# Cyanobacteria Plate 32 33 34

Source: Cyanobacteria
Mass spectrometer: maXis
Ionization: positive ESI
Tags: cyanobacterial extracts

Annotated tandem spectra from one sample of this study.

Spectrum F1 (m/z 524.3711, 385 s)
104.108 14% = C5H14NO+ | 124.997 9% | 133.089 6% | 184.073 56% = C5H15NO4P+ |
185.075 5% | 258.107 8% | 435.304 9% = C26H44O3P+ (loss of H11NO4) | 506.373 7% |
516.354 6% | 522.372 9% | 524.371 100% = C26H55NO7P+ (precursor)
Annotation?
LPC 18:0, C26H54NO7P, [M+H]+; lysophosphatidylcholine by its class-specific fragments.

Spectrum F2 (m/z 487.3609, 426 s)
103.052 3% | 105.070 10% = C8H9+ | 199.096 3% = C10H15O4+ | 305.158 4% = C12H26NaO7+ (loss of C13H26) |
373.207 6% | 487.360 100% = C25H52NaO7+ (precursor)
Identity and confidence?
C25H52NaO7+; most likely C25H52O7 as [M+Na]+. No structure assigned. Another ion of the same compound would help confirm this.

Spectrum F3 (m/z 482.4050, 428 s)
105.070 10% = C8H9+ | 133.088 19% | 172.098 9% | 177.111 15% |
283.175 100% = C12H27O7+ (loss of C13H29N) | 284.180 11% | 285.179 11% | 465.388 15% |
466.378 6% | 480.384 10% | 482.407 13% = C25H56NO7+ (precursor)
Which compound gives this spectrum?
C25H56NO7+; most likely C25H52O7 as [M+NH4]+. No structure assigned.
Structure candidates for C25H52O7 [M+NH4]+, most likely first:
  30% CCCCCCCCCCCCCOCCOCCOCCOCCOCCOCCO
  6% CCCCCCCCCCCC(C)OCCOCCOCCOCCOCCOCCO (in silico)
  3% CCCCCCC(CCCCC)COCCOCCOCCOCCOCCOCCO
  61% none of these
